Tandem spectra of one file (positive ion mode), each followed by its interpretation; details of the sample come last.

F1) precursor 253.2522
peaks = [(55.0547, 9, "C4H7+ (loss of C13H26O)"), (57.0703, 100, "C4H9+ (loss of C13H24O)"), (67.0546, 26, "C5H7+ (loss of C12H26O)"), (69.0701, 8, "C5H9+ (loss of C12H24O)"), (71.0858, 97, "C5H11+ (loss of C12H22O)"), (73.0653, 10, "C4H9O+ (loss of C13H24)"), (81.0700, 72, "C6H9+ (loss of C11H24O)"), (83.0855, 8, "C6H11+ (loss of C11H22O)"), (92.9024, 6), (95.0854, 35, "C7H11+ (loss of C10H22O)"), (96.0527, 5), (97.1010, 26, "C7H13+ (loss of C10H20O)"), (109.0941, 6), (109.1011, 40, "C8H13+ (loss of C9H20O)"), (123.1167, 43, "C9H15+ (loss of C8H18O)"), (141.1270, 64, "C9H17O+ (loss of C8H16)"), (214.9201, 7), (253.2518, 15, "precursor")]
Composition C17H33O+; not identified further. Likely class: Fatty Acyls. Confidence 1.00. Retention 7.1 min.

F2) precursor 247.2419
peaks = [(67.0545, 23, "C5H7+ (loss of C13H24)"), (69.0702, 9, "C5H9+ (loss of C13H22)"), (79.0544, 16, "C6H7+ (loss of C12H24)"), (81.0699, 36, "C6H9+ (loss of C12H22)"), (83.0857, 9, "C6H11+ (loss of C12H20)"), (93.0698, 44, "C7H9+ (loss of C11H22)"), (95.0856, 43, "C7H11+ (loss of C11H20)"), (107.0855, 33, "C8H11+ (loss of C10H20)"), (109.1011, 21, "C8H13+ (loss of C10H18)"), (121.1013, 51, "C9H13+ (loss of C9H18)"), (123.1165, 8, "C9H15+ (loss of C9H16)"), (124.0870, 8), (135.1167, 56, "C10H15+ (loss of C8H16)"), (137.1326, 13, "C10H17+ (loss of C8H14)"), (149.1324, 48, "C11H17+ (loss of C7H14)"), (163.1486, 30, "C12H19+ (loss of C6H12)"), (177.1639, 16, "C13H21+ (loss of C5H10)"), (247.2423, 100, "precursor")]
Composition C18H31+; not identified further. Confidence 1.00. Retention 6.8 min.

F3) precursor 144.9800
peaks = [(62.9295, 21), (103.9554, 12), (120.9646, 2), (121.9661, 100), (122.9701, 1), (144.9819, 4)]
Unassigned. Retention 10.3 min.

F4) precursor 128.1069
peaks = [(58.0656, 4, "C3H8N+ (loss of C4H6O)"), (59.0607, 5), (59.9305, 9), (60.8907, 3), (69.0701, 37, "C5H9+ (loss of C2H5NO)"), (70.0653, 24, "C4H8N+ (loss of C3H6O)"), (86.9413, 7), (87.0191, 9), (88.0757, 32, "C4H10NO+ (loss of C3H4)"), (104.9514, 4), (118.9670, 7), (128.1068, 100, "precursor")]
Composition C7H14NO+; not identified further. Confidence 0.99. Retention 9.4 min.
Candidates for C7H13NO [M+H]+, with the chance of each: 1-acetylpiperidine, CC(=O)N1CCCCC1, p=13%; something else, p=87%

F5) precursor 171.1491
peaks = [(54.0363, 6), (72.0446, 56, "C3H6NO+ (loss of C6H13N)"), (83.0855, 10, "C6H11+ (loss of C3H8N2O)"), (89.0708, 75, "C3H9N2O+ (loss of C6H10)"), (112.0786, 10), (171.1491, 100, "precursor")]
Ion C9H19N2O+, likely [M+H]+ of C9H18N2O; structure open. Confidence 0.93. Retention 11.6 min.
Candidates for C9H18N2O [M+H]+, with the chance of each: 3-Cyclohexyl-1,1-dimethylurea, CN(C)C(=O)NC1CCCCC1, p=35%; something else, p=65%

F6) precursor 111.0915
peaks = [(69.0450, 2, "C3H5N2+ (loss of C3H6)"), (70.0654, 17, "C4H8N+ (loss of C2H3N)"), (83.0604, 1, "C4H7N2+ (loss of C2H4)"), (93.0446, 1), (94.0650, 1, "C6H8N+ (loss of NH3)"), (96.0681, 1), (111.0916, 100, "precursor")]
Composition C6H11N2+; not identified further. Confidence 1.00. Retention 11.8 min.

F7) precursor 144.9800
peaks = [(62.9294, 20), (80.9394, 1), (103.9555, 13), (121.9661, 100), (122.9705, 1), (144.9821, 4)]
Not annotated. Retention 9.1 min.

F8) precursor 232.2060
peaks = [(64.9104, 6), (93.0924, 7), (112.9721, 7), (162.1280, 7, "C11H16N+ (loss of C5H10)"), (174.1271, 22, "C12H16N+ (loss of C4H10)"), (232.2060, 100, "precursor")]
Composition C16H26N+; not identified further. Confidence 0.98. Retention 8.2 min.

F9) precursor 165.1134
peaks = [(59.0608, 1), (66.0341, 5, "C4H4N+ (loss of C4H9N3)"), (82.0652, 1), (83.0604, 76, "C4H7N2+ (loss of C4H6N2)"), (84.0638, 2), (107.0603, 8, "C6H7N2+ (loss of C2H6N2)"), (121.0885, 2), (123.0915, 6, "C7H11N2+ (loss of CH2N2)"), (124.0869, 38, "C6H10N3+ (loss of C2H3N)"), (125.0710, 4), (125.0820, 12, "C5H9N4+ (loss of C3H4)"), (142.9668, 7), (147.0917, 8), (148.0868, 69, "C8H10N3+ (loss of NH3)"), (149.0799, 3), (149.0908, 2), (149.1198, 1), (165.1135, 100, "precursor")]
Composition C8H13N4+; not identified further. Confidence 1.00. Retention 11.8 min.

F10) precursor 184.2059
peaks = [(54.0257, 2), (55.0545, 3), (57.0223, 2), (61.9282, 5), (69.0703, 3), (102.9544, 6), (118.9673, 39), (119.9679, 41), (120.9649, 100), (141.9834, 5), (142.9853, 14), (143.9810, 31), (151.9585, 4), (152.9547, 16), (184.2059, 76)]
Unassigned. Retention 9.2 min.

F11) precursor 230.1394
peaks = [(52.0381, 2), (127.1514, 3), (148.0869, 31, "C8H10N3+ (loss of C4H6N2)"), (189.1132, 13, "C10H13N4+ (loss of C2H3N)"), (202.1096, 3), (213.1133, 6, "C12H13N4+ (loss of NH3)"), (223.7665, 3), (230.1407, 100, "precursor")]
Composition C12H16N5+; not identified further. Likely class: Diazines. Confidence 1.00. Retention 11.8 min.

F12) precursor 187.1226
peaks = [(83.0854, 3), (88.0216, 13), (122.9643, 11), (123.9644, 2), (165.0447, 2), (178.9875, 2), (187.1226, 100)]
No annotation. Retention 8.8 min.

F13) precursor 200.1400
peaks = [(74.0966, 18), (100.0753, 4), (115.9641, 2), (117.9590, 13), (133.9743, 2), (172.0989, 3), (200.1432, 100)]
Unknown. Retention 9.5 min.

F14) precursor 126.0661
peaks = [(56.0501, 1, "C3H6N+ (loss of C2H2N2O)"), (57.9353, 1), (59.0607, 4, "C2H7N2+ (loss of C3HNO)"), (68.0497, 1, "C4H6N+ (loss of CH2N2O)"), (83.0605, 3, "C4H7N2+ (loss of HNCO)"), (84.0445, 6, "C4H6NO+ (loss of CH2N2)"), (84.0557, 8, "C3H6N3+ (loss of C2H2O)"), (84.0807, 1), (85.0398, 4, "C3H5N2O+ (loss of C2H3N)"), (85.0509, 1), (85.0757, 2), (97.0759, 1), (102.9559, 1), (107.0601, 1), (116.9720, 1), (126.0662, 100, "precursor")]
Composition C5H8N3O+; not identified further. Confidence 1.00. Retention 11.7 min.

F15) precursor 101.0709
peaks = [(58.0655, 2), (59.0608, 100, "C2H7N2+ (loss of C2H2O)"), (59.9308, 1), (60.0448, 14, "C2H6NO+ (loss of C2H3N)"), (74.0965, 1), (84.0444, 25, "C4H6NO+ (loss of NH3)"), (101.0709, 29, "precursor")]
Ion C4H9N2O+, likely [M+H]+ of C4H8N2O; structure open. Likely class: Carboxylic acids and derivatives. Confidence 0.80. Retention 11.8 min.
Candidates for C4H8N2O [M+H]+, with the chance of each: N-(1-aminoethylidene)acetamide, CC(=O)N=C(C)N, p=20%; N-(methyliminomethyl)acetamide, CN=CNC(C)=O, p=5%; something else, p=75%

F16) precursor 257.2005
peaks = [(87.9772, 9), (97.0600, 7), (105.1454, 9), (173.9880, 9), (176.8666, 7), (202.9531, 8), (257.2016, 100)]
Unknown. Retention 9.0 min.

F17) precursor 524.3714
peaks = [(51.0181, 5), (77.9555, 5), (86.0969, 10, "C5H12N+"), (104.1070, 83, "C5H14NO+"), (127.8624, 5), (184.0735, 100, "C5H15NO4P+"), (213.2232, 5), (295.3116, 7)]
[M+H]+ of LPC 18:0, C26H54NO7P (rule-based lipid annotation). Retention 6.9 min.

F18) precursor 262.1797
peaks = [(57.0703, 8, "C4H9+"), (58.0656, 21, "C3H8N+"), (68.0717, 1), (69.0271, 1), (75.9375, 1), (86.0229, 1, "C3H4NO2+ (loss of C13H20)"), (90.9765, 2), (111.0796, 1, "C7H11O+ (loss of C9H13NO)"), (114.0306, 1), (147.0785, 1), (187.8527, 1), (189.0913, 5, "C12H13O2+ (loss of C4H11N)"), (203.0934, 1), (205.1215, 1, "C13H17O2+ (loss of C3H7N)"), (206.1175, 1, "C12H16NO2+ (loss of C4H8)"), (245.1533, 4, "C16H21O2+ (loss of NH3)"), (249.7631, 1), (262.1797, 100, "precursor")]
Composition C16H24NO2+; not identified further. Confidence 1.00. Retention 11.8 min.

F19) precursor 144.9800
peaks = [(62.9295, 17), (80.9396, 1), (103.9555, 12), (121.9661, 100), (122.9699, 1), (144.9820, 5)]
No confident match or formula. Retention 10.8 min.

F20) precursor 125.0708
peaks = [(56.0499, 1), (59.0608, 1), (83.0604, 12, "C4H7N2+ (loss of C2H2O)"), (84.0444, 38, "C4H6NO+ (loss of C2H3N)"), (84.0555, 9), (85.0473, 1), (97.0760, 1), (107.0602, 5, "C6H7N2+ (loss of H2O)"), (125.0709, 100, "precursor")]
Composition C6H9N2O+; not identified further. Likely class: Diazines. Confidence 1.00. Retention 11.8 min.

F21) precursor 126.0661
peaks = [(51.0436, 1), (57.9353, 8), (59.0609, 3, "C2H7N2+ (loss of C3HNO)"), (83.0602, 2, "C4H7N2+ (loss of HNCO)"), (84.0444, 17, "C4H6NO+ (loss of CH2N2)"), (84.0558, 10, "C3H6N3+ (loss of C2H2O)"), (84.0809, 2), (84.9458, 7), (85.0399, 1, "C3H5N2O+ (loss of C2H3N)"), (102.9564, 6), (116.9718, 8), (126.0661, 100, "precursor")]
Ion C5H8N3O+, likely [M+H]+ of C5H7N3O; structure open. Confidence 0.99. Retention 9.4 min.
Candidates for C5H7N3O [M+H]+, with the chance of each: 2-amino-4-hydroxy-6-methylpyrimidine, Cc1cc(O)nc(N)n1, p=48%; something else, p=52%

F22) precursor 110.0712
peaks = [(68.0498, 1, "C4H6N+ (loss of CH2N2)"), (69.0450, 8, "C3H5N2+ (loss of C2H3N)"), (70.0654, 14, "C4H8N+ (loss of CN2)"), (77.9988, 1), (83.0604, 2, "C4H7N2+ (loss of HCN)"), (87.0040, 4), (93.0447, 4, "C5H5N2+ (loss of NH3)"), (94.0651, 1), (110.0713, 100, "precursor")]
Composition C5H8N3+; not identified further. Confidence 1.00. Retention 11.8 min.

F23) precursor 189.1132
peaks = [(73.0287, 1), (107.0602, 10, "C6H7N2+ (loss of C4H6N2)"), (108.0557, 3, "C5H6N3+ (loss of C5H7N)"), (123.9643, 3), (147.0920, 5, "C9H11N2+ (loss of CH2N2)"), (148.0867, 18, "C8H10N3+ (loss of C2H3N)"), (149.0711, 5), (149.0824, 5, "C7H9N4+ (loss of C3H4)"), (149.0940, 1), (149.1076, 2, "C9H13N2+ (loss of CN2)"), (150.0660, 1), (162.1025, 2, "C9H12N3+ (loss of HCN)"), (171.0913, 1), (172.0867, 28, "C10H10N3+ (loss of NH3)"), (173.0824, 5, "C9H9N4+ (loss of CH4)"), (173.1073, 1), (174.1155, 1), (189.1138, 100, "precursor")]
Composition C10H13N4+; not identified further. May be an in-source fragment. Confidence 1.00. Retention 11.8 min.

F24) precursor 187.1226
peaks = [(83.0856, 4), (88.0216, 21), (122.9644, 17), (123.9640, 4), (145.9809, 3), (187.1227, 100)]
Unassigned. Retention 8.6 min.

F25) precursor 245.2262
peaks = [(67.0547, 5, "C5H7+ (loss of C13H22)"), (81.0703, 15, "C6H9+ (loss of C12H20)"), (91.0546, 13, "C7H7+ (loss of C11H22)"), (93.0702, 13, "C7H9+ (loss of C11H20)"), (95.0859, 15, "C7H11+ (loss of C11H18)"), (105.0703, 15, "C8H9+ (loss of C10H20)"), (109.1014, 7, "C8H13+ (loss of C10H16)"), (119.0858, 14, "C9H11+ (loss of C9H18)"), (121.1015, 20, "C9H13+ (loss of C9H16)"), (133.1007, 24, "C10H13+ (loss of C8H16)"), (135.1172, 6, "C10H15+ (loss of C8H14)"), (147.1169, 24, "C11H15+ (loss of C7H14)"), (149.1329, 7, "C11H17+ (loss of C7H12)"), (161.1328, 29, "C12H17+ (loss of C6H12)"), (163.1486, 17, "C12H19+ (loss of C6H10)"), (175.1479, 28, "C13H19+ (loss of C5H10)"), (189.1643, 17, "C14H21+ (loss of C4H8)"), (245.2259, 100, "precursor")]
Composition C18H29+; not identified further. Confidence 1.00. Retention 7.9 min.

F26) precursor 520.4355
peaks = [(57.0705, 11, "C4H9+"), (60.0846, 4), (71.0863, 4, "C5H11+"), (80.9080, 5), (83.0866, 4), (149.0600, 12, "C9H9O2+"), (177.0546, 100, "C10H9O3+"), (401.4443, 5)]
Ion C32H58NO4+, likely [M+NH4]+ of C32H54O4; structure open. Confidence 0.98. Retention 10.0 min.

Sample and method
Species: Rattus
MS platform: Q Exactive
Preparation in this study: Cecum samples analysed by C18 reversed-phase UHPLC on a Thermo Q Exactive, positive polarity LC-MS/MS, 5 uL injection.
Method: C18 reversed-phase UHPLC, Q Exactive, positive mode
Material: cecum
Project: SEED - Rat Cecum
